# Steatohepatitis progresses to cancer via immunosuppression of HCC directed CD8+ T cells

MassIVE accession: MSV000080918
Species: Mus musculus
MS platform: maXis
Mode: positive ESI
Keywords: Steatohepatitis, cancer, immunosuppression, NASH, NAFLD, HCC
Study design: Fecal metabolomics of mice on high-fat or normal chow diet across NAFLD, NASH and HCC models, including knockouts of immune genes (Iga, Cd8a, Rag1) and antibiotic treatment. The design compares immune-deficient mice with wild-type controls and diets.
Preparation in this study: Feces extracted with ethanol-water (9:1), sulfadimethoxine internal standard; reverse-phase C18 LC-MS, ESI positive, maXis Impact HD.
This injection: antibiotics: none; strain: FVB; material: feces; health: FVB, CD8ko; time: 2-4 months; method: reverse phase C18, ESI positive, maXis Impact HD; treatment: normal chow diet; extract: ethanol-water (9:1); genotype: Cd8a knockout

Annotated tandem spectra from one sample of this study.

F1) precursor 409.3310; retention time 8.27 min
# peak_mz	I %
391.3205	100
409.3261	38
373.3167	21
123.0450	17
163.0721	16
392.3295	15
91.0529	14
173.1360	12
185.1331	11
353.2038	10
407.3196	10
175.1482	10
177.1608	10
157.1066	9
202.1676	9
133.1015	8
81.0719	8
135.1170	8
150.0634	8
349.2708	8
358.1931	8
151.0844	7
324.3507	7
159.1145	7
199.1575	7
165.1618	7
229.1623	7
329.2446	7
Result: Composition C25H45O4+; not identified further.
Fragment ions: m/z 123.0450 C7H7O2+; m/z 133.1015 C10H13+; m/z 135.1170 C10H15+; m/z 175.1482 C13H19+; m/z 185.1331 C14H17+; m/z 391.3205 C25H43O3+ (loss of H2O)

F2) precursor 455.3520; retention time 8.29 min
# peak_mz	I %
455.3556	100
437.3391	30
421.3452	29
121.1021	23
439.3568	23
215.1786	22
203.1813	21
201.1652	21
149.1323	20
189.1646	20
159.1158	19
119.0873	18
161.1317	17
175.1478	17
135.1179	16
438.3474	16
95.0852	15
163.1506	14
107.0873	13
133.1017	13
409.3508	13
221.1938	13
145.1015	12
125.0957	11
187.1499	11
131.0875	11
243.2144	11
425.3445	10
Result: Composition C30H47O3+; not identified further.
Fragment ions: m/z 95.0852 C7H11+; m/z 121.1021 C9H13+; m/z 125.0957 C8H13O+; m/z 133.1017 C10H13+; m/z 135.1179 C10H15+; m/z 145.1015 C11H13+; m/z 149.1323 C11H17+; m/z 159.1158 C12H15+; m/z 161.1317 C12H17+; m/z 175.1478 C13H19+; m/z 187.1499 C14H19+; m/z 189.1646 C14H21+; m/z 201.1652 C15H21+; m/z 203.1813 C15H23+; m/z 215.1786 C16H23+; m/z 409.3508 C29H45O+ (loss of CH2O2); m/z 425.3445 C29H45O2+ (loss of CH2O); m/z 437.3391 C30H45O2+ (loss of H2O); m/z 455.3556 C30H47O3+ precursor

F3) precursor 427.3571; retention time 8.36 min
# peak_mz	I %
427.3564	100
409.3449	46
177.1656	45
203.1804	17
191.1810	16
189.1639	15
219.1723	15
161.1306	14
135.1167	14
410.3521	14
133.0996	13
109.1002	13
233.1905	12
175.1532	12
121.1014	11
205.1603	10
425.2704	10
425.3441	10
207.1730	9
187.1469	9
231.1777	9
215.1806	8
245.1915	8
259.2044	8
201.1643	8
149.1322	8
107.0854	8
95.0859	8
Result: Composition C29H47O2+; not identified further.
Fragment ions: m/z 95.0859 C7H11+; m/z 107.0854 C8H11+; m/z 109.1002 C8H13+; m/z 121.1014 C9H13+; m/z 135.1167 C10H15+; m/z 149.1322 C11H17+; m/z 177.1656 C13H21+; m/z 187.1469 C14H19+; m/z 189.1639 C14H21+; m/z 191.1810 C14H23+; m/z 201.1643 C15H21+; m/z 203.1804 C15H23+; m/z 205.1603 C14H21O+; m/z 207.1730 C14H23O+; m/z 215.1806 C16H23+; m/z 233.1905 C16H25O+ (loss of C13H22O); m/z 245.1915 C17H25O+ (loss of C12H22O); m/z 259.2044 C18H27O+ (loss of C11H20O); m/z 409.3449 C29H45O+ (loss of H2O); m/z 427.3564 C29H47O2+ precursor

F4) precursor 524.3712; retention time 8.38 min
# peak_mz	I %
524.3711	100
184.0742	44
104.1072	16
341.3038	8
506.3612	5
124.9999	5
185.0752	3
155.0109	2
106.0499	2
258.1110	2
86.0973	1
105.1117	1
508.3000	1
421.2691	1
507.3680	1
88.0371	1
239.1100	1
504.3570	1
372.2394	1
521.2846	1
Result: LPC 18:0, C26H54NO7P, [M+H]+; lysophosphatidylcholine by its class-specific fragments.
Fragment ions: m/z 104.1072 C5H14NO+; m/z 106.0499 C3H8NO3+; m/z 124.9999 C2H6O4P+; m/z 155.0109 C3H8O5P+; m/z 184.0742 C5H15NO4P+; m/z 341.3038 C21H41O3+ (loss of C5H14NO4P); m/z 506.3612 C26H53NO6P+ (loss of H2O); m/z 524.3711 C26H55NO7P+ precursor

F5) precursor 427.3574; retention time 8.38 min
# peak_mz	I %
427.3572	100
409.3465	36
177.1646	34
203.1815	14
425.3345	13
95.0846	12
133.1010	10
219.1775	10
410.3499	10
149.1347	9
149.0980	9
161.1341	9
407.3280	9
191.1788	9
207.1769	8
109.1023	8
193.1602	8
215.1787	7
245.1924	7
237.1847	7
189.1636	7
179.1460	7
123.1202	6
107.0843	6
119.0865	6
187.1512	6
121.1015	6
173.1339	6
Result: Composition C29H47O2+; not identified further.
Fragment ions: m/z 95.0846 C7H11+; m/z 107.0843 C8H11+; m/z 109.1023 C8H13+; m/z 119.0865 C9H11+; m/z 121.1015 C9H13+; m/z 133.1010 C10H13+; m/z 161.1341 C12H17+; m/z 173.1339 C13H17+; m/z 177.1646 C13H21+; m/z 189.1636 C14H21+; m/z 191.1788 C14H23+; m/z 193.1602 C13H21O+; m/z 203.1815 C15H23+; m/z 215.1787 C16H23+; m/z 237.1847 C15H25O2+ (loss of C14H22); m/z 245.1924 C17H25O+ (loss of C12H22O); m/z 409.3465 C29H45O+ (loss of H2O); m/z 427.3572 C29H47O2+ precursor

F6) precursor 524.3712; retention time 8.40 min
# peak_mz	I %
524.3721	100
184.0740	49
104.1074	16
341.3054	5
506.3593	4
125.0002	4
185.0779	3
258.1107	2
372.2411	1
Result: Lipid: LPC 18:0 (C26H54NO7P, [M+H]+).
Fragment ions: m/z 104.1074 C5H14NO+; m/z 125.0002 C2H6O4P+; m/z 184.0740 C5H15NO4P+; m/z 341.3054 C21H41O3+ (loss of C5H14NO4P); m/z 506.3593 C26H53NO6P+ (loss of H2O); m/z 524.3721 C26H55NO7P+ precursor

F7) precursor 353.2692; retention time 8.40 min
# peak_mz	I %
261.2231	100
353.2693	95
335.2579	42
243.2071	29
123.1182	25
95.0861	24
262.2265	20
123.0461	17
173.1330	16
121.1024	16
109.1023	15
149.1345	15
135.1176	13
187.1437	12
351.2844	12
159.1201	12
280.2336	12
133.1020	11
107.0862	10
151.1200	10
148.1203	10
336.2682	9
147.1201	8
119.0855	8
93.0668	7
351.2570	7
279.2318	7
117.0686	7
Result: Composition C21H37O4+; not identified further. Class: Fatty Acyls.
Fragment ions: m/z 95.0861 C7H11+; m/z 107.0862 C8H11+; m/z 109.1023 C8H13+; m/z 119.0855 C9H11+; m/z 121.1024 C9H13+; m/z 123.1182 C9H15+; m/z 133.1020 C10H13+; m/z 135.1176 C10H15+; m/z 173.1330 C13H17+ (loss of C8H20O4); m/z 261.2231 C18H29O+ (loss of C3H8O3); m/z 279.2318 C18H31O2+ (loss of C3H6O2); m/z 335.2579 C21H35O3+ (loss of H2O); m/z 353.2693 C21H37O4+ precursor

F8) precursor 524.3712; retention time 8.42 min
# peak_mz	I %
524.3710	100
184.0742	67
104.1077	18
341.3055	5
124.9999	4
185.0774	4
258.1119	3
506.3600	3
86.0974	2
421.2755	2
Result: Level 3: LPC 18:0 | C26H54NO7P | [M+H]+. The spectrum gives chain length, not branching or attachment site.
Fragment ions: m/z 104.1077 C5H14NO+; m/z 124.9999 C2H6O4P+; m/z 184.0742 C5H15NO4P+; m/z 341.3055 C21H41O3+ (loss of C5H14NO4P); m/z 506.3600 C26H53NO6P+ (loss of H2O); m/z 524.3710 C26H55NO7P+ precursor

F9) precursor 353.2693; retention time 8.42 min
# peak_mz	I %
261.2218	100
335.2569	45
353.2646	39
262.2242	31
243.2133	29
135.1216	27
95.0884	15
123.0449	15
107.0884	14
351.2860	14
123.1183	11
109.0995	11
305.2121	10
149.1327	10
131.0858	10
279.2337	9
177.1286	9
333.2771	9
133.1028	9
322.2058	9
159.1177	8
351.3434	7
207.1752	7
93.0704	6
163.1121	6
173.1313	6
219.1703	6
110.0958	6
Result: Likely formula C21H36O4 ([M+H]+, ion C21H37O4+). Class: Fatty Acyls.
Fragment ions: m/z 93.0704 C7H9+; m/z 123.0449 C7H7O2+; m/z 123.1183 C9H15+; m/z 131.0858 C10H11+; m/z 133.1028 C10H13+; m/z 149.1327 C11H17+; m/z 159.1177 C12H15+ (loss of C9H22O4); m/z 163.1121 C11H15O+ (loss of C10H22O3); m/z 173.1313 C13H17+ (loss of C8H20O4); m/z 177.1286 C12H17O+ (loss of C9H20O3); m/z 207.1752 C14H23O+ (loss of C7H14O3); m/z 243.2133 C18H27+ (loss of C3H10O4); m/z 261.2218 C18H29O+ (loss of C3H8O3); m/z 279.2337 C18H31O2+ (loss of C3H6O2); m/z 305.2121 C19H29O3+ (loss of C2H8O); m/z 335.2569 C21H35O3+ (loss of H2O)

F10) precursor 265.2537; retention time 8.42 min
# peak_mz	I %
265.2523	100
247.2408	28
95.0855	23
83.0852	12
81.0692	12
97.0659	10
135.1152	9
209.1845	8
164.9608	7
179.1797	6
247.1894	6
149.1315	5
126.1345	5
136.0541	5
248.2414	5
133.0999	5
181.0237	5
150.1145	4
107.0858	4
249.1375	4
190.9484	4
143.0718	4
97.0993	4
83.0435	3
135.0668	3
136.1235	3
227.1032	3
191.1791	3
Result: Composition C18H33O+; not identified further.
Fragment ions: m/z 81.0692 C6H9+ (loss of C12H24O); m/z 83.0852 C6H11+ (loss of C12H22O); m/z 95.0855 C7H11+ (loss of C11H22O); m/z 97.0659 C6H9O+ (loss of C12H24); m/z 107.0858 C8H11+ (loss of C10H22O); m/z 149.1315 C11H17+ (loss of C7H16O); m/z 179.1797 C13H23+ (loss of C5H10O); m/z 191.1791 C14H23+ (loss of C4H10O); m/z 247.2408 C18H31+ (loss of H2O); m/z 265.2523 C18H33O+ precursor

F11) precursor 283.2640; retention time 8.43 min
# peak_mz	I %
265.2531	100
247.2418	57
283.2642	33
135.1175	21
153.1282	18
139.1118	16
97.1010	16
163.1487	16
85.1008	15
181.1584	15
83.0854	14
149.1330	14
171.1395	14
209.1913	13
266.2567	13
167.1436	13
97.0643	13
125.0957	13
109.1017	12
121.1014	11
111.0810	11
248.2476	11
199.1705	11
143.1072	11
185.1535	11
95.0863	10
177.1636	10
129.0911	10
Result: Composition C18H35O2+; not identified further.
Fragment ions: m/z 83.0854 C6H11+; m/z 85.1008 C6H13+ (loss of C12H22O2); m/z 95.0863 C7H11+ (loss of C11H24O2); m/z 97.0643 C6H9O+ (loss of C12H26O); m/z 97.1010 C7H13+ (loss of C11H22O2); m/z 109.1017 C8H13+ (loss of C10H22O2); m/z 111.0810 C7H11O+ (loss of C11H24O); m/z 121.1014 C9H13+ (loss of C9H22O2); m/z 125.0957 C8H13O+ (loss of C10H22O); m/z 129.0911 C7H13O2+ (loss of C11H22); m/z 135.1175 C10H15+ (loss of C8H20O2); m/z 139.1118 C9H15O+ (loss of C9H20O); m/z 143.1072 C8H15O2+ (loss of C10H20); m/z 149.1330 C11H17+ (loss of C7H18O2); m/z 153.1282 C10H17O+ (loss of C8H18O); m/z 167.1436 C11H19O+ (loss of C7H16O); m/z 171.1395 C10H19O2+ (loss of C8H16); m/z 181.1584 C12H21O+ (loss of C6H14O); m/z 185.1535 C11H21O2+ (loss of C7H14); m/z 199.1705 C12H23O2+ (loss of C6H12); m/z 209.1913 C14H25O+ (loss of C4H10O); m/z 247.2418 C18H31+ (loss of 2 H2O); m/z 265.2531 C18H33O+ (loss of H2O); m/z 283.2642 C18H35O2+ precursor

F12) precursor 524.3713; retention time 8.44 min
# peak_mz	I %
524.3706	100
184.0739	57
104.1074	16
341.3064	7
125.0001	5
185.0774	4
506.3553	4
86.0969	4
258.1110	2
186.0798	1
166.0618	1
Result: Fragments are those of a lysophosphatidylcholine. Mass fits LPC 18:0, C26H54NO7P, as [M+H]+. The spectrum gives chain length, not branching or attachment site.
Fragment ions: m/z 86.0969 C5H12N+; m/z 104.1074 C5H14NO+; m/z 125.0001 C2H6O4P+; m/z 184.0739 C5H15NO4P+; m/z 341.3064 C21H41O3+ (loss of C5H14NO4P); m/z 524.3706 C26H55NO7P+ precursor

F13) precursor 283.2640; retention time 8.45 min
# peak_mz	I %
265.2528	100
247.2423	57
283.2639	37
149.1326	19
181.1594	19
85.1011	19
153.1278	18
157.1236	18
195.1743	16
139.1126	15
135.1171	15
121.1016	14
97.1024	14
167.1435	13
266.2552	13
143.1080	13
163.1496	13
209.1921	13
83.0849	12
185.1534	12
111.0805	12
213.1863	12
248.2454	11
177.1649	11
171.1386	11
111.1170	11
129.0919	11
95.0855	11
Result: Composition C18H35O2+; not identified further.
Fragment ions: m/z 83.0849 C6H11+; m/z 85.1011 C6H13+ (loss of C12H22O2); m/z 95.0855 C7H11+ (loss of C11H24O2); m/z 97.1024 C7H13+ (loss of C11H22O2); m/z 111.0805 C7H11O+ (loss of C11H24O); m/z 111.1170 C8H15+ (loss of C10H20O2); m/z 121.1016 C9H13+ (loss of C9H22O2); m/z 129.0919 C7H13O2+ (loss of C11H22); m/z 135.1171 C10H15+ (loss of C8H20O2); m/z 139.1126 C9H15O+ (loss of C9H20O); m/z 143.1080 C8H15O2+ (loss of C10H20); m/z 149.1326 C11H17+ (loss of C7H18O2); m/z 153.1278 C10H17O+ (loss of C8H18O); m/z 157.1236 C9H17O2+ (loss of C9H18); m/z 167.1435 C11H19O+ (loss of C7H16O); m/z 171.1386 C10H19O2+ (loss of C8H16); m/z 181.1594 C12H21O+ (loss of C6H14O); m/z 185.1534 C11H21O2+ (loss of C7H14); m/z 195.1743 C13H23O+ (loss of C5H12O); m/z 209.1921 C14H25O+ (loss of C4H10O); m/z 213.1863 C13H25O2+ (loss of C5H10); m/z 247.2423 C18H31+ (loss of 2 H2O); m/z 265.2528 C18H33O+ (loss of H2O); m/z 283.2639 C18H35O2+ precursor

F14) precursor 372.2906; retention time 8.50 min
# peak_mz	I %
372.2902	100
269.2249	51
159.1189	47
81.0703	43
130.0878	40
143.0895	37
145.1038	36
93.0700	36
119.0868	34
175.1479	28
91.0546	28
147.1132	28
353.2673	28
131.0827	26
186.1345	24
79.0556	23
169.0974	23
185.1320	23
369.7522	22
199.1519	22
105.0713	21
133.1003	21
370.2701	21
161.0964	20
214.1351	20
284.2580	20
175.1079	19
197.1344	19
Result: Composition C24H38NO2+; not identified further.
Fragment ions: m/z 79.0556 C6H7+; m/z 81.0703 C6H9+; m/z 91.0546 C7H7+; m/z 93.0700 C7H9+; m/z 105.0713 C8H9+; m/z 119.0868 C9H11+; m/z 130.0878 C6H12NO2+; m/z 133.1003 C10H13+; m/z 161.0964 C11H13O+; m/z 175.1479 C13H19+ (loss of C11H19NO2); m/z 185.1320 C14H17+ (loss of C10H21NO2); m/z 197.1344 C15H17+ (loss of C9H21NO2); m/z 269.2249 C20H29+ (loss of C4H9NO2); m/z 284.2580 C17H34NO2+ (loss of C7H4); m/z 372.2902 C24H38NO2+ precursor

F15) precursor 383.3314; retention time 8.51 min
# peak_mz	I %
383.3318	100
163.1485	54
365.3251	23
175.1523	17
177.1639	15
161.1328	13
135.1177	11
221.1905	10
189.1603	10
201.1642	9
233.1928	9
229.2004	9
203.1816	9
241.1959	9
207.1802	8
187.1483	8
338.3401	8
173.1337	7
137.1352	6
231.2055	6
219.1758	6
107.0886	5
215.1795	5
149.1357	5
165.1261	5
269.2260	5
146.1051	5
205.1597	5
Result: Composition C27H43O+; not identified further.
Fragment ions: m/z 135.1177 C10H15+; m/z 161.1328 C12H17+; m/z 163.1485 C12H19+; m/z 173.1337 C13H17+; m/z 177.1639 C13H21+; m/z 187.1483 C14H19+ (loss of C13H24O); m/z 201.1642 C15H21+ (loss of C12H22O); m/z 203.1816 C15H23+ (loss of C12H20O); m/z 205.1597 C14H21O+ (loss of C13H22); m/z 215.1795 C16H23+ (loss of C11H20O); m/z 219.1758 C15H23O+ (loss of C12H20); m/z 221.1905 C15H25O+ (loss of C12H18); m/z 241.1959 C18H25+ (loss of C9H18O); m/z 269.2260 C20H29+ (loss of C7H14O); m/z 383.3318 C27H43O+ precursor

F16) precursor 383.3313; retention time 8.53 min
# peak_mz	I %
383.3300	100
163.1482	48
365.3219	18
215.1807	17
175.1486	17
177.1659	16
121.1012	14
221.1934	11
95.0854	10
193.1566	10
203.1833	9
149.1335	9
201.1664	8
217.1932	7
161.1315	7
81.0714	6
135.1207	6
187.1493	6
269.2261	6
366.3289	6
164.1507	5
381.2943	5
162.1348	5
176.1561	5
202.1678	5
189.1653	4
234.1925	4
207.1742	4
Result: Composition C27H43O+; not identified further.
Fragment ions: m/z 81.0714 C6H9+; m/z 95.0854 C7H11+; m/z 121.1012 C9H13+; m/z 149.1335 C11H17+; m/z 161.1315 C12H17+; m/z 163.1482 C12H19+; m/z 175.1486 C13H19+; m/z 187.1493 C14H19+ (loss of C13H24O); m/z 189.1653 C14H21+ (loss of C13H22O); m/z 207.1742 C14H23O+ (loss of C13H20); m/z 215.1807 C16H23+ (loss of C11H20O); m/z 269.2261 C20H29+ (loss of C7H14O); m/z 365.3219 C27H41+ (loss of H2O); m/z 383.3300 C27H43O+ precursor

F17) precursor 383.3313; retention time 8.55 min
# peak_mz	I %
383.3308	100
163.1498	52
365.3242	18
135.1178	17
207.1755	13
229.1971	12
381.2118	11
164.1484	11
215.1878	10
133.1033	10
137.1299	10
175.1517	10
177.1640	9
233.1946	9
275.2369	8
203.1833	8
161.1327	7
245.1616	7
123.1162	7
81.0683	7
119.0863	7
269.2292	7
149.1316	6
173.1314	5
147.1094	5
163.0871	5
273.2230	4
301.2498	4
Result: Composition C27H43O+; not identified further.
Fragment ions: m/z 119.0863 C9H11+; m/z 123.1162 C9H15+; m/z 135.1178 C10H15+; m/z 149.1316 C11H17+; m/z 161.1327 C12H17+; m/z 163.1498 C12H19+; m/z 173.1314 C13H17+; m/z 177.1640 C13H21+; m/z 207.1755 C14H23O+ (loss of C13H20); m/z 229.1971 C17H25+ (loss of C10H18O); m/z 269.2292 C20H29+ (loss of C7H14O); m/z 273.2230 C19H29O+ (loss of C8H14); m/z 275.2369 C19H31O+ (loss of C8H12); m/z 365.3242 C27H41+ (loss of H2O); m/z 383.3308 C27H43O+ precursor

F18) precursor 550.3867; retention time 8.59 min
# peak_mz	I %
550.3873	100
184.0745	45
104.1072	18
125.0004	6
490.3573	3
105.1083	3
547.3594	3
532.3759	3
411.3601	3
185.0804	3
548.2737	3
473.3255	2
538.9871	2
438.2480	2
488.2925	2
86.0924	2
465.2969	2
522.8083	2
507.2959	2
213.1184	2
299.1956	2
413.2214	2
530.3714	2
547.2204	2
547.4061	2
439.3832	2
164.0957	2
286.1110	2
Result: lysophosphatidylcholine; LPC 20:1; C28H56NO7P; [M+H]+.
Fragment ions: m/z 104.1072 C5H14NO+; m/z 125.0004 C2H6O4P+; m/z 465.2969 C23H46O7P+ (loss of C5H11N); m/z 532.3759 C28H55NO6P+ (loss of H2O); m/z 550.3873 C28H57NO7P+ precursor

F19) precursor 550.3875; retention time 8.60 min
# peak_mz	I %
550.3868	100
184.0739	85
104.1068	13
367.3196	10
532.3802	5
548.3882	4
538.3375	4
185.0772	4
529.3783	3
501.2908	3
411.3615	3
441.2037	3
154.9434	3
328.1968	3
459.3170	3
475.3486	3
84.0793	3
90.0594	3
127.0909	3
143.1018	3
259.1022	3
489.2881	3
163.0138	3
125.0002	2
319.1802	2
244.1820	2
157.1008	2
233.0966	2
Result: LPC 20:1, C28H56NO7P, [M+H]+; lysophosphatidylcholine by its class-specific fragments.
Fragment ions: m/z 104.1068 C5H14NO+; m/z 184.0739 C5H15NO4P+; m/z 367.3196 C23H43O3+ (loss of C5H14NO4P); m/z 532.3802 C28H55NO6P+ (loss of H2O); m/z 550.3868 C28H57NO7P+ precursor

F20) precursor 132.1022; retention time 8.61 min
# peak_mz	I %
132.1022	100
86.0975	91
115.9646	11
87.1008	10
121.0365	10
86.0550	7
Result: Likely formula C6H13NO2 ([M+H]+, ion C6H14NO2+). Class: Carboxylic acids and derivatives.
Fragment ions: m/z 86.0975 C5H12N+ (loss of CH2O2); m/z 132.1022 C6H14NO2+ precursor
Ranked candidates for C6H13NO2 [M+H]+: Leucine, CC(C)CC(N)C(=O)O: 0.34; Isoleucine, CCC(C)C(N)C(=O)O: 0.04; none of these: 0.62

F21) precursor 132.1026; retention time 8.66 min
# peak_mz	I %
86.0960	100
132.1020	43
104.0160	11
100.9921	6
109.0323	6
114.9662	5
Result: Likely formula C6H13NO2 ([M+H]+, ion C6H14NO2+). Class: Carboxylic acids and derivatives.
Fragment ions: m/z 86.0960 C5H12N+ (loss of CH2O2); m/z 132.1020 C6H14NO2+ precursor
Ranked candidates for C6H13NO2 [M+H]+: Isoleucine, CCC(C)C(N)C(=O)O: 0.30; Leucine, CC(C)CC(N)C(=O)O: 0.04; none of these: 0.66

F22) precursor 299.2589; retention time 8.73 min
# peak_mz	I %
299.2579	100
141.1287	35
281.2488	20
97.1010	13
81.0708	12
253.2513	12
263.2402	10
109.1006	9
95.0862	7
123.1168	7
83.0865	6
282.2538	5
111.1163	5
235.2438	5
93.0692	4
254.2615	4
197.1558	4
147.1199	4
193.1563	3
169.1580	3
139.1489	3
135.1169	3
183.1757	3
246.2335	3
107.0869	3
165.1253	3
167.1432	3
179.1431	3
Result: Composition C18H35O3+; not identified further.
Fragment ions: m/z 81.0708 C6H9+; m/z 83.0865 C6H11+; m/z 93.0692 C7H9+; m/z 95.0862 C7H11+; m/z 97.1010 C7H13+; m/z 107.0869 C8H11+ (loss of C10H24O3); m/z 109.1006 C8H13+ (loss of C10H22O3); m/z 111.1163 C8H15+ (loss of C10H20O3); m/z 123.1168 C9H15+ (loss of C9H20O3); m/z 135.1169 C10H15+ (loss of C8H20O3); m/z 139.1489 C10H19+ (loss of C8H16O3); m/z 141.1287 C9H17O+ (loss of C9H18O2); m/z 167.1432 C11H19O+ (loss of C7H16O2); m/z 169.1580 C11H21O+ (loss of C7H14O2); m/z 183.1757 C12H23O+ (loss of C6H12O2); m/z 235.2438 C17H31+ (loss of CH2O2 + H2O); m/z 253.2513 C17H33O+ (loss of CH2O2); m/z 281.2488 C18H33O2+ (loss of H2O); m/z 299.2579 C18H35O3+ precursor
